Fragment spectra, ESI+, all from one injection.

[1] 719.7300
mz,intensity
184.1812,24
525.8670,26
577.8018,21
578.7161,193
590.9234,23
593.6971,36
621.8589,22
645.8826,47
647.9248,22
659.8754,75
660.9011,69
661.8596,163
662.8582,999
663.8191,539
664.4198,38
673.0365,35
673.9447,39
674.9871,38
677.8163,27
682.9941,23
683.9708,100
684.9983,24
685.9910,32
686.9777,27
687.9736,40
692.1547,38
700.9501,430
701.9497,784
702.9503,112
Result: Unknown. tR 68.3 min.

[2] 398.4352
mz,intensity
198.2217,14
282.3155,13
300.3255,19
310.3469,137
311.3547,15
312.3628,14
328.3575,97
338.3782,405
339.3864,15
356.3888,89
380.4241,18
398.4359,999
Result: Ion C26H56NO+, likely [M+H]+ of C26H55NO; structure open. Estimated probability 0.75. tR 66.5 min.
Peaks: m/z 398.4359 C26H56NO+ (precursor); m/z 380.4241 C26H54N+ (H2O lost); m/z 356.3888 C23H50NO+ (C3H6 lost); m/z 338.3782 C23H48N+ (C3H8O lost); m/z 328.3575 C21H46NO+ (C5H10 lost); m/z 310.3469 C21H44N+ (C5H12O lost); m/z 300.3255 C19H42NO+ (C7H14 lost)
Possible structures for C26H55NO [M+H]+ (probability): N,N-dibutyloctadecan-1-amine oxide, CCCCCCCCCCCCCCCCCC[N+]([O-])(CCCC)CCCC (0.07); N,N-di(propan-2-yl)icosan-1-amine oxide, CCCCCCCCCCCCCCCCCCCC[N+]([O-])(C(C)C)C(C)C (0.04); something else (0.89)

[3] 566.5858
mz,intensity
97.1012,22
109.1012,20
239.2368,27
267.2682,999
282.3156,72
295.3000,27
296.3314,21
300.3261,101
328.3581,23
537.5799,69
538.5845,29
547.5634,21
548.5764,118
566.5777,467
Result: Ion C37H76NO2+, likely [M+H]+ of C37H75NO2; structure open. Estimated probability 0.91. tR 65.1 min.
Peaks: m/z 548.5764 C37H74NO+ (H2O lost); m/z 300.3261 C19H42NO+; m/z 282.3156 C19H40N+; m/z 267.2682 C18H35O+

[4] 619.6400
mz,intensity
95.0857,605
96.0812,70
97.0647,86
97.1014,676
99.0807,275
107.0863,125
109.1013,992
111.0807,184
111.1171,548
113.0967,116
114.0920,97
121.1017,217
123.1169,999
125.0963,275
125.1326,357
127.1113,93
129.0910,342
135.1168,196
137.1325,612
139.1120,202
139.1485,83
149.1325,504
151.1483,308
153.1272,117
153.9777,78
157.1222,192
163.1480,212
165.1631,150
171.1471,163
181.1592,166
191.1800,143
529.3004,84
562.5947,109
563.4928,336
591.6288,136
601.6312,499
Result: Ion C42H83O2+, likely [M+H]+ of C42H82O2; structure open. Estimated probability 0.86. tR 66.8 min.
Peaks: m/z 601.6312 C42H81O+ (H2O lost); m/z 191.1800 C14H23+; m/z 181.1592 C12H21O+; m/z 165.1631 C12H21+; m/z 163.1480 C12H19+; m/z 157.1222 C9H17O2+; m/z 153.1272 C10H17O+; m/z 151.1483 C11H19+; m/z 149.1325 C11H17+; m/z 139.1485 C10H19+; m/z 139.1120 C9H15O+; m/z 137.1325 C10H17+; m/z 135.1168 C10H15+; m/z 129.0910 C7H13O2+; m/z 127.1113 C8H15O+; m/z 125.1326 C9H17+; m/z 125.0963 C8H13O+; m/z 123.1169 C9H15+; m/z 121.1017 C9H13+; m/z 113.0967 C7H13O+; m/z 111.1171 C8H15+; m/z 111.0807 C7H11O+; m/z 109.1013 C8H13+; m/z 107.0863 C8H11+; m/z 99.0807 C6H11O+; m/z 97.1014 C7H13+; m/z 97.0647 C6H9O+; m/z 95.0857 C7H11+

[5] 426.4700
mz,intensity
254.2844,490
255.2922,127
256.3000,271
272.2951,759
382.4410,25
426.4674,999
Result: Ion formula C28H60NO+; adduct and structure open. Estimated probability 0.99. tR 67.5 min.
Peaks: m/z 426.4674 C28H60NO+ (precursor); m/z 272.2951 C17H38NO+; m/z 256.3000 C17H38N+; m/z 254.2844 C17H36N+

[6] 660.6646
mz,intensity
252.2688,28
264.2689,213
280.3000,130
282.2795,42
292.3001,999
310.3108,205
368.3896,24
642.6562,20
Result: Ion formula C44H86NO2+; adduct and structure open. Class: Sphingolipids. Estimated probability 1.00. tR 67.4 min.
Peaks: m/z 310.3108 C20H40NO+; m/z 292.3001 C20H38N+; m/z 282.2795 C18H36NO+; m/z 280.3000 C19H38N+; m/z 264.2689 C18H34N+

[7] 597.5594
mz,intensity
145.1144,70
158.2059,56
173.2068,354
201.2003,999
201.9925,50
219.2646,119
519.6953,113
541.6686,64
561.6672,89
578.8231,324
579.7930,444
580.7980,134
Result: No annotation. tR 66.6 min.

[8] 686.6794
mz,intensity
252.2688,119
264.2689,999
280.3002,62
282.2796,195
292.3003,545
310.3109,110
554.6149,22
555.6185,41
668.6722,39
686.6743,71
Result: ceramide; Cer 46:2;O2; C46H89NO3; [M+H-H2O]+. tR 67.3 min.
Peaks: m/z 686.6743 C46H88NO2+ (precursor); m/z 310.3109 C20H40NO+; m/z 292.3003 C20H38N+; m/z 282.2796 C18H36NO+; m/z 280.3002 C19H38N+; m/z 264.2689 C18H34N+; m/z 252.2688 C17H34N+

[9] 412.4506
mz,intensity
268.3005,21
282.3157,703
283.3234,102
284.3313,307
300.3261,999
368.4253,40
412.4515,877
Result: Ion C27H58NO+, likely [M]+ of C27H58NO; structure open. Class: Organonitrogen compounds. Estimated probability 0.92. tR 67.0 min.
Peaks: m/z 412.4515 C27H58NO+ (precursor); m/z 368.4253 C25H54N+ (C2H4O lost); m/z 300.3261 C19H42NO+; m/z 284.3313 C19H42N+; m/z 282.3157 C19H40N+

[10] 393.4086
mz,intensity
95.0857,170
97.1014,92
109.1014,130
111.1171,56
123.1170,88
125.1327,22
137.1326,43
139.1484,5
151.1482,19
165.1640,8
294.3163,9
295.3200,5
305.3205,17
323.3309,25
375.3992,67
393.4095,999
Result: Ion C27H53O+, likely [M+H]+ of C27H52O; structure open. Estimated probability 0.86. tR 65.4 min.
Peaks: m/z 393.4095 C27H53O+ (precursor); m/z 375.3992 C27H51+ (H2O lost); m/z 323.3309 C22H43O+ (C5H10 lost); m/z 305.3205 C22H41+ (C5H12O lost); m/z 165.1640 C12H21+; m/z 151.1482 C11H19+; m/z 137.1326 C10H17+; m/z 125.1327 C9H17+; m/z 123.1170 C9H15+; m/z 111.1171 C8H15+; m/z 109.1014 C8H13+; m/z 97.1014 C7H13+; m/z 95.0857 C7H11+
Possible structures for C27H52O [M+H]+ (probability): heptacos-18-en-2-one, CCCCCCCCC=CCCCCCCCCCCCCCCCC(C)=O (0.09); CCCCCCCCC=CCCCCCCCCCCCC(=O)CCCCC (in silico) (0.04); heptacos-18-en-10-one, CCCCCCCCC=CCCCCCCCC(=O)CCCCCCCCC (0.03); CCCCCCCCC=CCCCCCCCCCCCCCC(=O)CCC (in silico) (0.03); something else (0.81)

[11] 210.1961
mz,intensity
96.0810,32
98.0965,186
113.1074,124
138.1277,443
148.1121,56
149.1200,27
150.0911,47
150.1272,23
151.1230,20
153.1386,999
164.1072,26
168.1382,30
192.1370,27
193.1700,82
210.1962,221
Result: Ion C12H24N3+, likely [M+H]+ of C12H23N3; structure open. Estimated probability 0.85. tR 65.3 min.
Peaks: m/z 210.1962 C12H24N3+ (precursor); m/z 193.1700 C12H21N2+ (NH3 lost); m/z 153.1386 C9H17N2+ (C3H7N lost); m/z 138.1277 C9H16N+ (C3H8N2 lost); m/z 113.1074 C6H13N2+ (C6H11N lost); m/z 98.0965 C6H12N+

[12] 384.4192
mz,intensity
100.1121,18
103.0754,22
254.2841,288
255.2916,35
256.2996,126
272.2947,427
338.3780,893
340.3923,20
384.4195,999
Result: Ion formula C25H54NO+; adduct and structure open. Class: Organonitrogen compounds. Estimated probability 0.96. tR 64.9 min.
Peaks: m/z 384.4195 C25H54NO+ (precursor); m/z 338.3780 C23H48N+ (C2H6O lost); m/z 272.2947 C17H38NO+; m/z 256.2996 C17H38N+; m/z 254.2841 C17H36N+

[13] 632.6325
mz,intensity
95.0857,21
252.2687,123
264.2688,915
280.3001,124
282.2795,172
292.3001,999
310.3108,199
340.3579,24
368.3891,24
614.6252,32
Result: Cer 42:1;O2, C42H83NO3, [M+H-H2O]+; ceramide by its class-specific fragments. tR 65.9 min.
Peaks: m/z 310.3108 C20H40NO+; m/z 292.3001 C20H38N+; m/z 282.2795 C18H36NO+; m/z 280.3001 C19H38N+; m/z 264.2688 C18H34N+; m/z 252.2687 C17H34N+

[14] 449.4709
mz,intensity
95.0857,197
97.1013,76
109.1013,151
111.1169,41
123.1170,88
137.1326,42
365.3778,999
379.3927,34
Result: Ion formula probably C31H61O+. Estimated probability 0.86. tR 67.2 min.
Peaks: m/z 365.3778 C25H49O+ (C6H12 lost); m/z 137.1326 C10H17+; m/z 123.1170 C9H15+; m/z 111.1169 C8H15+; m/z 109.1013 C8H13+; m/z 97.1013 C7H13+; m/z 95.0857 C7H11+

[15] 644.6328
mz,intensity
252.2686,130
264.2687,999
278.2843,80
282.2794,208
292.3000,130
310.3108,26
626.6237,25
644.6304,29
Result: Lipid: Cer 18:1;O2/25:1 (C43H83NO3, [M+H-H2O]+). tR 65.1 min.
Peaks: m/z 644.6304 C43H82NO2+ (precursor); m/z 292.3000 C20H38N+; m/z 282.2794 C18H36NO+; m/z 278.2843 C19H36N+; m/z 264.2687 C18H34N+; m/z 252.2686 C17H34N+

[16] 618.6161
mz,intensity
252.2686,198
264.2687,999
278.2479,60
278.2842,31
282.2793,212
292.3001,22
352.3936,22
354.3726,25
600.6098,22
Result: Level 3: Cer 18:1;O2/23:0 | C41H81NO3 | [M+H-H2O]+. tR 65.1 min.
Peaks: m/z 282.2793 C18H36NO+; m/z 278.2479 C18H32NO+; m/z 264.2687 C18H34N+; m/z 252.2686 C17H34N+

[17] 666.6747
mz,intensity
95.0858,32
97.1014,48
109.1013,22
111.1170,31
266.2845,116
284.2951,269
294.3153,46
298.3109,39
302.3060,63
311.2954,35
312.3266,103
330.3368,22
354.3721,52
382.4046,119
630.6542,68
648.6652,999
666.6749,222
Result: Ion C43H88NO3+, likely [M+H]+ of C43H87NO3; structure open. Class: Sphingolipids. Estimated probability 0.97. tR 67.2 min.
Peaks: m/z 666.6749 C43H88NO3+ (precursor); m/z 648.6652 C43H86NO2+ (H2O lost); m/z 630.6542 C43H84NO+ (2 H2O lost); m/z 382.4046 C25H52NO+; m/z 354.3721 C23H48NO+; m/z 312.3266 C20H42NO+; m/z 302.3060 C18H40NO2+; m/z 294.3153 C20H40N+; m/z 284.2951 C18H38NO+; m/z 266.2845 C18H36N+; m/z 97.1014 C7H13+

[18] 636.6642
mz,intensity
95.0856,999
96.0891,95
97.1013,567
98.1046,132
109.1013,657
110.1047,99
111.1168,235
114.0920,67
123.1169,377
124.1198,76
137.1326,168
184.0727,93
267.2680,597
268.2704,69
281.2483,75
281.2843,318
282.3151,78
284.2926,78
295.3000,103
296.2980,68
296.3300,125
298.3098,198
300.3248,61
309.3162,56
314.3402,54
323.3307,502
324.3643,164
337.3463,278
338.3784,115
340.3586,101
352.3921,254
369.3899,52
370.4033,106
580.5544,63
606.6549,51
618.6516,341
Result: Ion C42H86NO2+, likely [M+H]+ of C42H85NO2; structure open. Estimated probability 0.82. tR 67.1 min.
Peaks: m/z 618.6516 C42H84NO+ (H2O lost); m/z 606.6549 C41H84NO+ (CH2O lost); m/z 370.4033 C24H52NO+; m/z 352.3921 C24H50N+; m/z 340.3586 C22H46NO+; m/z 338.3784 C23H48N+; m/z 337.3463 C23H45O+; m/z 324.3643 C22H46N+; m/z 323.3307 C22H43O+; m/z 314.3402 C20H44NO+; m/z 309.3162 C21H41O+; m/z 300.3248 C19H42NO+; m/z 298.3098 C19H40NO+; m/z 296.3300 C20H42N+; m/z 295.3000 C20H39O+; m/z 282.3151 C19H40N+; m/z 281.2843 C19H37O+; m/z 281.2483 C18H33O2+; m/z 267.2680 C18H35O+; m/z 137.1326 C10H17+; m/z 123.1169 C9H15+; m/z 114.0920 C6H12NO+; m/z 111.1168 C8H15+; m/z 109.1013 C8H13+; m/z 97.1013 C7H13+; m/z 95.0856 C7H11+

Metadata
Sample origin: Homo sapiens
Mass spectrometer: LTQ Orbitrap Velos
Method: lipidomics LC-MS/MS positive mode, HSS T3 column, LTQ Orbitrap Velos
Treatment: icMERS-CoV infection
Material: primary human airway epithelial cells
Time: 12 h
Study: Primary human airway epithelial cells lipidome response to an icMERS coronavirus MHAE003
